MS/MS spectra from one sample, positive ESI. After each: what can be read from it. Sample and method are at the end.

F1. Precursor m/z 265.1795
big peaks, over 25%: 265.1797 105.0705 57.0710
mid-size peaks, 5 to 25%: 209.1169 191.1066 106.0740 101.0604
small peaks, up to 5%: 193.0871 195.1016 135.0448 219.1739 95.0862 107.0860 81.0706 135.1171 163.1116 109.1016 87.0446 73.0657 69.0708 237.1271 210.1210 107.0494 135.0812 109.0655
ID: Ion formula C16H25O3+; adduct and structure open. Confidence 1.00. Eluted at 700 s.
Assigned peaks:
  57.0710 = C4H9+
  81.0706 = C6H9+ loss of C10H16O3
  87.0446 = C4H7O2+ loss of C12H18O
  95.0862 = C7H11+ loss of C9H14O3
  101.0604 = C5H9O2+ loss of C11H16O
  105.0705 = C8H9+ loss of C8H16O3
  107.0860 = C8H11+ loss of C8H14O3
  109.1016 = C8H13+ loss of C8H12O3
  135.0448 = C8H7O2+ loss of C8H18O
  135.1171 = C10H15+ loss of C6H10O3
  163.1116 = C11H15O+ loss of C5H10O2
  191.1066 = C12H15O2+ loss of C4H10O
  193.0871 = C11H13O3+ loss of C5H12
  195.1016 = C11H15O3+ loss of C5H10
  209.1169 = C12H17O3+ loss of C4H8
  219.1739 = C15H23O+ loss of CH2O2
  265.1797 = C16H25O3+ precursor

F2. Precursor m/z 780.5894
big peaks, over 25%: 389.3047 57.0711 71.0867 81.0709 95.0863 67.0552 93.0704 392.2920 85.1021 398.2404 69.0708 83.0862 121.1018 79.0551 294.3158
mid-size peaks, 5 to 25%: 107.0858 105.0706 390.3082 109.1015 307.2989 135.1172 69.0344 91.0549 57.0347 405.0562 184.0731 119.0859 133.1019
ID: Ion formula C45H83NO7P+; adduct and structure open. Class: Glycerophospholipids. Confidence 0.96. Eluted at 700 s.
Assigned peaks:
  57.0711 = C4H9+
  67.0552 = C5H7+
  69.0344 = C4H5O+
  69.0708 = C5H9+
  71.0867 = C5H11+
  79.0551 = C6H7+
  81.0709 = C6H9+
  83.0862 = C6H11+
  85.1021 = C6H13+
  91.0549 = C7H7+
  93.0704 = C7H9+
  95.0863 = C7H11+
  105.0706 = C8H9+
  107.0858 = C8H11+
  109.1015 = C8H13+
  119.0859 = C9H11+
  121.1018 = C9H13+
  133.1019 = C10H13+
  135.1172 = C10H15+
  184.0731 = C5H15NO4P+
  294.3158 = C20H40N+
  307.2989 = C21H39O+
  389.3047 = C25H41O3+
  392.2920 = C20H43NO4P+

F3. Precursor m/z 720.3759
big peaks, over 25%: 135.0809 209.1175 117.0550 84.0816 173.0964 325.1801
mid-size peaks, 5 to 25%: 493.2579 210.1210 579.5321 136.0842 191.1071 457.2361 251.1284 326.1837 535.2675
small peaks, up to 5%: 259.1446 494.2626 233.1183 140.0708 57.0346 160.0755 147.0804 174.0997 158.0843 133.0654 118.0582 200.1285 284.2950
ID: Ion formula C41H54NO10+; adduct and structure open. Class: Benzene and substituted derivatives. Confidence 0.94. Eluted at 706 s.
Assigned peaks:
  117.0550 = C5H9O3+
  135.0809 = C9H11O+
  173.0964 = C12H13O+
  191.1071 = C12H15O2+
  209.1175 = C12H17O3+
  233.1183 = C14H17O3+
  251.1284 = C14H19O4+
  325.1801 = C21H25O3+
  457.2361 = C30H33O4+
  493.2579 = C30H37O6+
  535.2675 = C32H39O7+ loss of C9H15NO3

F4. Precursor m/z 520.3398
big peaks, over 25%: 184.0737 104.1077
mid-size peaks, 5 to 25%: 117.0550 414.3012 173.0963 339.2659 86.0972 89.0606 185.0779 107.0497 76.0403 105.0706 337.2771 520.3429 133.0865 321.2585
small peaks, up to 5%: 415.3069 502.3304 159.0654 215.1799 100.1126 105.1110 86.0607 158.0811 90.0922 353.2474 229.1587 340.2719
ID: Lipid: LPC 18:2 (C26H50NO7P, [M+H]+). Eluted at 705 s.
Assigned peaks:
  76.0403 = C2H6NO2+
  86.0972 = C5H12N+
  100.1126 = C6H14N+
  104.1077 = C5H14NO+
  105.0706 = C8H9+
  107.0497 = C7H7O+
  117.0550 = C5H9O3+
  159.0654 = C7H11O4+
  173.0963 = C12H13O+
  184.0737 = C5H15NO4P+
  215.1799 = C16H23+
  321.2585 = C24H33+ loss of C2H18NO7P
  339.2659 = C17H40O4P+ loss of C9H11NO3
  502.3304 = C26H49NO6P+ loss of H2O
  520.3429 = C26H51NO7P+ precursor

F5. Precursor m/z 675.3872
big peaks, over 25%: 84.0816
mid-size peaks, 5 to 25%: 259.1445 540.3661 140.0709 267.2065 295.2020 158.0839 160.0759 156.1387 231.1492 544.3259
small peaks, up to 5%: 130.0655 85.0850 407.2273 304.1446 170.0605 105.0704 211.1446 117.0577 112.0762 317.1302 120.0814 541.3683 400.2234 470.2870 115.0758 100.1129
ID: No confident match or formula. Eluted at 704 s.

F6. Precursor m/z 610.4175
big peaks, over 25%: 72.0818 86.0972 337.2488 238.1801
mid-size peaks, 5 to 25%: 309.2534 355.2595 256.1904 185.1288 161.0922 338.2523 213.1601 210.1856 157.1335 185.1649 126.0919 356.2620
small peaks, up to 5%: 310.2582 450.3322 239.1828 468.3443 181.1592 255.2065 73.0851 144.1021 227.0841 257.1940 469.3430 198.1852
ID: C31H56N5O7+; most likely C31H55N5O7 as [M+H]+. No structure assigned. Class: Peptidomimetics. Confidence 0.98. Eluted at 699 s.
Assigned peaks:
  72.0818 = C4H10N+
  86.0972 = C5H12N+
  126.0919 = C7H12NO+
  157.1335 = C8H17N2O+
  161.0922 = C6H13N2O3+
  181.1592 = C12H21O+
  185.1288 = C9H17N2O2+
  185.1649 = C10H21N2O+
  210.1856 = C13H24NO+
  213.1601 = C11H21N2O2+
  238.1801 = C14H24NO2+
  337.2488 = C19H33N2O3+
  355.2595 = C19H35N2O4+
  468.3443 = C25H46N3O5+ loss of C6H10N2O2

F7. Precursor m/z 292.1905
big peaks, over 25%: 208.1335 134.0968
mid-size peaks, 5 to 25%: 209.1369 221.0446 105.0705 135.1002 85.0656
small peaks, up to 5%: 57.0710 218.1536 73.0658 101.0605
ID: C17H26NO3+; most likely C17H25NO3 as [M+H]+. No structure assigned. Confidence 1.00. Eluted at 702 s.
Assigned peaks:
  85.0656 = C5H9O+
  105.0705 = C8H9+ loss of C9H17NO3
  134.0968 = C9H12N+ loss of C8H14O3
  208.1335 = C12H18NO2+ loss of C5H8O

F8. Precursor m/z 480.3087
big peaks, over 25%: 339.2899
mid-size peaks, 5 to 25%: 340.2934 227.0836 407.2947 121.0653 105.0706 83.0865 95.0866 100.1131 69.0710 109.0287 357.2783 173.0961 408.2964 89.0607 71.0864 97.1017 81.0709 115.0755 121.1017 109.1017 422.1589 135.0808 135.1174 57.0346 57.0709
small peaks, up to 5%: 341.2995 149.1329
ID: Lipid: LPE 18:1 (C23H46NO7P, [M+H]+). Eluted at 704 s.
Assigned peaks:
  57.0346 = C3H5O+
  57.0709 = C4H9+
  69.0710 = C5H9+
  71.0864 = C5H11+
  81.0709 = C6H9+
  83.0865 = C6H11+
  89.0607 = C4H9O2+
  95.0866 = C7H11+
  97.1017 = C7H13+
  100.1131 = C6H14N+
  105.0706 = C8H9+
  109.0287 = C6H5O2+
  109.1017 = C8H13+
  115.0755 = C6H11O2+
  121.0653 = C8H9O+
  121.1017 = C9H13+
  135.0808 = C9H11O+
  135.1174 = C10H15+
  149.1329 = C11H17+
  173.0961 = C12H13O+
  227.0836 = C11H16O3P+
  339.2899 = C21H39O3+ loss of C2H8NO4P
  407.2947 = C21H44O5P+ loss of C2H3NO2

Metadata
Source: Fusarium fujikuroi
MS platform: Q Exactive
Study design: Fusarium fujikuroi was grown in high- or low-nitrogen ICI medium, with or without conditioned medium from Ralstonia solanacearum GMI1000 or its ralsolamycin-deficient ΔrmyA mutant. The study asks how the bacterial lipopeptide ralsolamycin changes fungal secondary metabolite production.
Sample: treatment: unconditioned medium control; material: culture extract; medium: low-nitrogen ICI medium (6 mM NH4NO3)
Dataset: Fusarium
Tags: Co-Culture 10% ICI 100% ICI
